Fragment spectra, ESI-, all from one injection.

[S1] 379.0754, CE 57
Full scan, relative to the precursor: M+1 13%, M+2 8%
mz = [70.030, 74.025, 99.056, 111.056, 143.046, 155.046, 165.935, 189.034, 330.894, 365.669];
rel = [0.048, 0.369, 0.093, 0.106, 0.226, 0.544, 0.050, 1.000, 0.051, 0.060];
label = ["C3H4NO-", "C2H4NO2-", "C4H7N2O-", "C5H7N2O-", "C5H7N2O3-", "C6H7N2O3-", "", "C6H9N2O3S-", "", ""]
ID: Ion formula C12H19N4O6S2-; adduct and structure open. Class: Carboxylic acids and derivatives. Retention time: 327 s.

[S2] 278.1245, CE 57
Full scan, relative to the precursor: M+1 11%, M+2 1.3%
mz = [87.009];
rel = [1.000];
label = ["C3H3O3-"]
ID: Ion formula C11H20NO7-; adduct and structure open. Retention time: 312 s.

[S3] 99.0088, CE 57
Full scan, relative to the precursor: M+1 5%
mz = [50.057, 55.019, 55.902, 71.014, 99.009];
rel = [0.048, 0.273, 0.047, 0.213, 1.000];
label = ["", "C3H3O- loss of CO2", "", "C3H3O2- loss of CO", "C4H3O3- precursor"]
ID: Ion C4H3O3-, likely [M-H]- of C4H4O3; structure open. Retention time: 231 s.
Chance of each structure for C4H4O3 [M-H]-: Succinic anhydride, O=C1CCC(=O)O1 (0.39); 3-acetyloxiran-2-one, CC(=O)C1OC1=O (0.09); none of these (0.52)

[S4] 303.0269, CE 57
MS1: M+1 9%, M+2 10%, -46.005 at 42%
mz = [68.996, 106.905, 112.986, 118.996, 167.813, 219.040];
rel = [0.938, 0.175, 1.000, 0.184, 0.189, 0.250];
label = ["CF3-", "", "", "", "", ""]
ID: Ion formula C8H10F3N2O5S-; adduct and structure open. Class: Carboxylic acids and derivatives. This ion alone may not settle the call. Retention time: 328 s.

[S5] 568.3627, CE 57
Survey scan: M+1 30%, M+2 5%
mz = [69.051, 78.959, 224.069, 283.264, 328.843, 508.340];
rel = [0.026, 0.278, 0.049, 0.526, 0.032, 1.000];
label = ["", "O3P-", "C7H15NO5P-", "C18H35O2-", "", "C25H51NO7P- loss of C2H4O2"]
ID: Lipid: LPC 18:0 (C26H54NO7P, [M+HCOO]-). Retention time: 317 s.

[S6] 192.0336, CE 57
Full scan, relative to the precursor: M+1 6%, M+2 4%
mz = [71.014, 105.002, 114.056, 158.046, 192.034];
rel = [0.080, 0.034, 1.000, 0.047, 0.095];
label = ["C3H3O2-", "", "C5H8NO2- loss of CH2O2S", "C6H8NO4- loss of H2S", "C6H10NO4S- precursor"]
ID: Ion formula C6H10NO4S-; adduct and structure open. Class: Carboxylic acids and derivatives. Retention time: 342 s.

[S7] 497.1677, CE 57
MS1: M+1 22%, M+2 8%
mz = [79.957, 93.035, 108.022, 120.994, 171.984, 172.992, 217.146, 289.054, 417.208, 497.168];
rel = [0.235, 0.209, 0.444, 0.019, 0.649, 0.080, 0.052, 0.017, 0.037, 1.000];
label = ["", "C6H5O-", "C6H4O2-•", "", "C6H4O4S-•", "C6H5O4S-", "", "", "", "C24H33O7S2- precursor"]
ID: Ion C24H33O7S2-, likely [M-H]- of C24H34O7S2; structure open. Class: Benzene and substituted derivatives. Retention time: 321 s.
Chance of each structure for C24H34O7S2 [M-H]-: 4-dodecyl-2-(4-sulfophenoxy)benzenesulfonic acid, CCCCCCCCCCCCc1ccc(S(=O)(=O)O)c(Oc2ccc(S(=O)(=O)O)cc2)c1 (0.22); 2-dodecyl-4-(4-sulfophenoxy)benzenesulfonic acid, CCCCCCCCCCCCc1cc(Oc2ccc(S(=O)(=O)O)cc2)ccc1S(=O)(=O)O (0.07); 2-dodecyl-6-(4-sulfophenoxy)benzenesulfonic acid, CCCCCCCCCCCCc1cccc(Oc2ccc(S(=O)(=O)O)cc2)c1S(=O)(=O)O (0.07); 2-dodecyl-3-(2-sulfophenoxy)benzenesulfonic acid, CCCCCCCCCCCCc1c(Oc2ccccc2S(=O)(=O)O)cccc1S(=O)(=O)O (0.05); 5-dodecyl-2-(4-sulfophenoxy)benzenesulfonic acid, CCCCCCCCCCCCc1ccc(Oc2ccc(S(=O)(=O)O)cc2)c(S(=O)(=O)O)c1 (0.04); none of these (0.55)

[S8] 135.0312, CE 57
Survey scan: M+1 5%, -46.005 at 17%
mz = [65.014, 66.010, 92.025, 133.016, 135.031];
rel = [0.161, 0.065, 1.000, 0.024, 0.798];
label = ["C3HN2- loss of C2H2N2O", "", "C4H2N3- loss of HNCO", "", "C5H3N4O- precursor"]
ID: Ion formula C5H3N4O-; adduct and structure open. Class: Imidazopyrimidines. Retention time: 293 s.

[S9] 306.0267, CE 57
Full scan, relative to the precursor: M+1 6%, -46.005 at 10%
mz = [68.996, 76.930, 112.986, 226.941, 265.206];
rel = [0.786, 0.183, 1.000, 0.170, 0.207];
label = ["CF3-", "", "", "", ""]
ID: Ion formula C8H11F3NO6S-; adduct and structure open. Class: Carboxylic acids and derivatives. This ion alone may not settle the call. Retention time: 342 s.

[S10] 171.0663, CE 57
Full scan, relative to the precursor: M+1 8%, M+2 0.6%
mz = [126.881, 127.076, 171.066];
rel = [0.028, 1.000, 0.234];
label = ["", "C7H11O2- loss of CO2", "C8H11O4- precursor"]
ID: Ion C8H11O4-, likely [M-H]- of C8H12O4; structure open. Retention time: 277 s.

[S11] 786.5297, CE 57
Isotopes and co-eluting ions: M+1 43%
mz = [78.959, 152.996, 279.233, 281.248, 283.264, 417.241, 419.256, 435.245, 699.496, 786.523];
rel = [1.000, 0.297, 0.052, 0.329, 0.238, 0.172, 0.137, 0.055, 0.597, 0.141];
label = ["O3P-", "C3H6O5P-", "C18H31O2-", "C18H33O2-", "C18H35O2-", "C21H38O6P-", "C21H40O6P-", "", "C39H72O8P- loss of C3H5NO2", "C42H77NO10P- precursor"]
ID: PS 18:1_18:1, C42H78NO10P, [M-H]-; phosphatidylserine by its class-specific fragments. Double-bond positions are not determined. Retention time: 347 s.

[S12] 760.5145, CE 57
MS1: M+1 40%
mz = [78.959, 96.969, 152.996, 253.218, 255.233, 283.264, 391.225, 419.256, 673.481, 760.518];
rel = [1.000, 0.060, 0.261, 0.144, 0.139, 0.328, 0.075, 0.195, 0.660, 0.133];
label = ["O3P-", "H2O4P-", "C3H6O5P-", "C16H29O2-", "C16H31O2-", "C18H35O2-", "C19H36O6P-", "C21H40O6P-", "C37H70O8P- loss of C3H5NO2", "C40H75NO10P- precursor"]
ID: PS 34:1, C40H76NO10P, [M-H]-; phosphatidylserine by its class-specific fragments. Retention time: 342 s.

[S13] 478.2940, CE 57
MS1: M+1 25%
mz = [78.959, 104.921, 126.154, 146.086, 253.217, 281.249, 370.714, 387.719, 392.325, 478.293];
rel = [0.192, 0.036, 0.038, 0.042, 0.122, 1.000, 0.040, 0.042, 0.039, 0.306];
label = ["O3P-", "", "", "", "C16H29O2-", "C18H33O2-", "", "", "", "C23H45NO7P- precursor"]
ID: Ion formula C23H45NO7P-; adduct and structure open. Class: Glycerophospholipids. Retention time: 322 s.

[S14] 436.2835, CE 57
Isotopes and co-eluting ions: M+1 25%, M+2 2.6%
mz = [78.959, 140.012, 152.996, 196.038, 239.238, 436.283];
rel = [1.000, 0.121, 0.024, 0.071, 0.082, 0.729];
label = ["O3P-", "C2H7NO4P-", "", "C5H11NO5P-", "C16H31O-", "C21H43NO6P- precursor"]
ID: Ion C21H43NO6P-, likely [M-H]- of C21H44NO6P; structure open. Retention time: 323 s.

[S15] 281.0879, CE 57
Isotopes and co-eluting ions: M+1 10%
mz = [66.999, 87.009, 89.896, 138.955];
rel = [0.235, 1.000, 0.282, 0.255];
label = ["", "C3H3O3-", "", ""]
ID: Ion formula C10H17O9-; adduct and structure open. Retention time: 308 s.

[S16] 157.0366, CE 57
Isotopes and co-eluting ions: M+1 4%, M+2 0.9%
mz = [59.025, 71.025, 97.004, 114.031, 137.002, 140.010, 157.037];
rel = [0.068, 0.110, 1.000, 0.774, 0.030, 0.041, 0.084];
label = ["", "C2H3N2O- loss of C2H2N2O2", "C3HN2O2- loss of CH4N2O", "C3H4N3O2- loss of HNCO", "", "C4H2N3O3- loss of NH3", "C4H5N4O3- precursor"]
ID: [M-H]- of Allantoin (C4H6N4O3); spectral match. N=C(O)NC1N=C(O)N=C1O The isomer allantonin (NC(=O)Nc1[nH]c(=O)[nH]c1O) fits about as well. (Organoheterocyclic compounds / Azoles). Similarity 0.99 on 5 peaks. Retention time: 338 s.

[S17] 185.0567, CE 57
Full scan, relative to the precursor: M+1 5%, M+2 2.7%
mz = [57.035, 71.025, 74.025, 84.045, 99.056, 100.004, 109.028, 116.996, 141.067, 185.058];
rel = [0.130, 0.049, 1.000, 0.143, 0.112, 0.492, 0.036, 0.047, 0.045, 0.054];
label = ["C3H5O-", "C2H3N2O-", "C2H4NO2-", "C4H6NO-", "C4H7N2O- loss of C3H2O3", "C3H2NO3- loss of C4H7NO", "", "", "C6H9N2O2- loss of CO2", "C7H9N2O4- precursor"]
ID: Ion formula C7H9N2O4-; adduct and structure open. Class: Carboxylic acids and derivatives. Possibly formed in the source. Retention time: 280 s.

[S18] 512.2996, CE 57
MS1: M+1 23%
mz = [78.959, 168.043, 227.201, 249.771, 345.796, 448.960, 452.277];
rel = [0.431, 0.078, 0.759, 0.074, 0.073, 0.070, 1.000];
label = ["O3P-", "C4H11NO4P-", "C14H27O2-", "", "", "", "C21H43NO7P- loss of C2H4O2"]
ID: Fragments are those of a lysophosphatidylcholine. Mass fits LPC 14:0, C22H46NO7P, as [M+HCOO]-. Retention time: 328 s.

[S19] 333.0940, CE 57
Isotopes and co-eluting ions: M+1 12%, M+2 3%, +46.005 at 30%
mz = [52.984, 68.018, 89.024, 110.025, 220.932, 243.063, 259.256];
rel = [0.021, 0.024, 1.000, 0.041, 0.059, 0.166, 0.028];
label = ["", "", "C3H5O3-", "C5H4NO2-", "", "C9H11N2O6- loss of C3H6O3", ""]
ID: Ion formula probably C12H17N2O9-. Retention time: 297 s.

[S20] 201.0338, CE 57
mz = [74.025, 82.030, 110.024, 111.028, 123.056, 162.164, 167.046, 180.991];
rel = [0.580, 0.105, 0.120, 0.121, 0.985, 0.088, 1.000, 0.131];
label = ["C2H4NO2-", "C4H4NO-", "C5H4NO2- loss of C2H5NOS", "C6H7S- loss of CH2N2O3", "C6H7N2O- loss of CH2O2S", "", "C7H7N2O3- loss of H2S", ""]
ID: Ion C7H9N2O3S-, likely [M-H]- of C7H10N2O3S; structure open. Class: Carboxylic acids and derivatives. Retention time: 297 s.

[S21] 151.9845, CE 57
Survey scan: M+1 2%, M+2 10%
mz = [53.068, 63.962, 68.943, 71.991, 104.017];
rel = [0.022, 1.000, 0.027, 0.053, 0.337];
label = ["", "", "", "C2H2NS- loss of CH4O2S", "C3H6NOS- loss of OS"]
ID: Ion C3H6NO2S2-, likely [M-H]- of C3H7NO2S2; structure open. Retention time: 343 s.
Chance of each structure for C3H7NO2S2 [M-H]-: dimethylamino(sulfanylidene)methanesulfinic acid, CN(C)C(=S)S(=O)O (0.41); none of these (0.59)

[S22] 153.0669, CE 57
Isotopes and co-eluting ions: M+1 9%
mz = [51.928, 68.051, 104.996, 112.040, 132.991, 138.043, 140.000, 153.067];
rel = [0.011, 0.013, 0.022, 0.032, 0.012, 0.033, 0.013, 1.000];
label = ["", "C4H6N- loss of C3H3NO2", "", "C5H6NO2- loss of C2H3N", "", "C6H6N2O2-•", "", "C7H9N2O2- precursor"]
ID: Ion C7H9N2O2-, likely [M-H]- of C7H10N2O2; structure open. Retention time: 248 s.

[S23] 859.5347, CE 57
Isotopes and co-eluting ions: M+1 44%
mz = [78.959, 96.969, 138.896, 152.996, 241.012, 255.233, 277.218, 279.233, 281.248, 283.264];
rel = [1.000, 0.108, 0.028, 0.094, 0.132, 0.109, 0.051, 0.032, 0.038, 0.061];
label = ["O3P-", "H2O4P-", "", "C3H6O5P-", "C6H10O8P-", "C16H31O2-", "C18H29O2-", "", "", "C18H35O2-"]
ID: [M-H]- of PI 36:3, C45H81O13P. Retention time: 350 s.

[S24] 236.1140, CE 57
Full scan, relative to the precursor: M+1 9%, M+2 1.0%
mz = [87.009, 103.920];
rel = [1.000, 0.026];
label = ["C3H3O3-", ""]
ID: Ion formula C9H18NO6-; adduct and structure open. Retention time: 312 s.

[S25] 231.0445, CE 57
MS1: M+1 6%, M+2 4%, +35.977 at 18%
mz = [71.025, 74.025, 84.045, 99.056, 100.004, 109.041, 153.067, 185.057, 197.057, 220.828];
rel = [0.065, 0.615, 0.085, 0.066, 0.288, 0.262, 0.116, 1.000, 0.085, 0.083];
label = ["C2H3N2O-", "C2H4NO2-", "C4H6NO-", "C4H7N2O-", "C3H2NO3-", "C5H5N2O-", "C7H9N2O2- loss of CH2O2S", "C7H9N2O4- loss of CH2S", "C8H9N2O4- loss of H2S", ""]
ID: Ion C8H11N2O4S-, likely [M-H]- of C8H12N2O4S; structure open. Class: Carboxylic acids and derivatives. Retention time: 281 s.
Chance of each structure for C8H12N2O4S [M-H]-: 2-[(3-acetyl-1,3-thiazolidine-4-carbonyl)amino]acetic acid, CC(=O)N1CSCC1C(=O)NCC(=O)O (0.34); none of these (0.66)

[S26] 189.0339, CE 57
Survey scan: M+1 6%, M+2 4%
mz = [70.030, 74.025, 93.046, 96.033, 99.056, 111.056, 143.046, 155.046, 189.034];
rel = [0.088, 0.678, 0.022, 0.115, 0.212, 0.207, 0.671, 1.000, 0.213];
label = ["C3H4NO-", "C2H4NO2-", "", "C4H4N2O-•", "C4H7N2O- loss of C2H2O2S", "C5H7N2O- loss of CH2O2S", "C5H7N2O3- loss of CH2S", "C6H7N2O3- loss of H2S", "C6H9N2O3S- precursor"]
ID: Ion formula C6H9N2O3S-; adduct and structure open. Class: Carboxylic acids and derivatives. Retention time: 328 s.

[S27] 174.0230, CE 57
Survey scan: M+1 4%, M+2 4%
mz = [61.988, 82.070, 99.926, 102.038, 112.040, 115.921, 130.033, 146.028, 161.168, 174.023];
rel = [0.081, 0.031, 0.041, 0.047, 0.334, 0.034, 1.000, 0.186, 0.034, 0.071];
label = ["", "", "", "C4H8NS- loss of C2O3", "C5H6NO2- loss of CH2OS", "", "C5H8NOS- loss of CO2", "C5H8NO2S- loss of CO", "", "C6H8NO3S- precursor"]
ID: Ion C6H8NO3S-, likely [M-H]- of C6H9NO3S; structure open. Class: Carboxylic acids and derivatives. Retention time: 280 s.
Chance of each structure for C6H9NO3S [M-H]-: 3-formamidothiolane-3-carboxylic acid, O=CNC1(C(=O)O)CCSC1 (0.23); 5-methyl-6-oxothiomorpholine-3-carboxylic acid, CC1NC(C(=O)O)CSC1=O (0.04); O=CN1CC(S)CC1C(=O)O (in silico) (0.03); none of these (0.70)

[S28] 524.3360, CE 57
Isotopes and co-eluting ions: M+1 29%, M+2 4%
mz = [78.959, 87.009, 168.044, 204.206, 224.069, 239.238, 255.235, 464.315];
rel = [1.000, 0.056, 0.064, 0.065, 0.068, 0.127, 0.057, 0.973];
label = ["O3P-", "C3H3O3-", "C4H11NO4P-", "", "C7H15NO5P-", "C16H31O-", "", "C23H47NO6P- loss of C2H4O2"]
ID: Ion formula C25H51NO8P-; adduct and structure open. Class: Glycerophospholipids. Retention time: 311 s.

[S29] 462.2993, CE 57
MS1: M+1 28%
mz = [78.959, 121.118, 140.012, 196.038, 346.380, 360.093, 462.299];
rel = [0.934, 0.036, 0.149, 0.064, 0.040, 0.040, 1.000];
label = ["O3P-", "", "C2H7NO4P-", "C5H11NO5P-", "", "", "C23H45NO6P- precursor"]
ID: Ion C23H45NO6P-, likely [M-H]- of C23H46NO6P; structure open. Class: Glycerophospholipids. Retention time: 318 s.

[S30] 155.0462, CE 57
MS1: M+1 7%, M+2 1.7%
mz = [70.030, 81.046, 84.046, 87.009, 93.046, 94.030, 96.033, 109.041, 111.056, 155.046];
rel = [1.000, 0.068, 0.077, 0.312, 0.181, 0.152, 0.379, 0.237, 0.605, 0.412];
label = ["C3H4NO- loss of C3H3NO2", "C4H5N2- loss of C2H2O3", "C4H6NO- loss of C2HNO2", "C3H3O3- loss of C3H4N2", "C5H5N2- loss of CH2O3", "C5H4NO- loss of CH3NO2", "C4H4N2O-•", "C5H5N2O- loss of CH2O2", "C5H7N2O- loss of CO2", "C6H7N2O3- precursor"]
ID: Ion formula C6H7N2O3-; adduct and structure open. Retention time: 328 s.

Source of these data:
Species: Homo sapiens
Instrument: Thermo Q Exactive HF hybrid Orbitrap
Study design: Human A549 lung cells were infected with the obligate intracellular bacterium Rickettsia parkeri or mock-infected, and analysed by metabolomics and lipidomics after 4 days. The aim was to find host metabolic pathways depleted in infected cells that match pathways predicted to be lost in Rickettsiaceae.
Preparation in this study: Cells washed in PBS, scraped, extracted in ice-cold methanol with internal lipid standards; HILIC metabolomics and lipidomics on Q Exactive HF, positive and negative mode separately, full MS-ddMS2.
Time: 4 days
Treatment: mock infection (DMEM only)
Material: A549 cells
Strain: A549
Title: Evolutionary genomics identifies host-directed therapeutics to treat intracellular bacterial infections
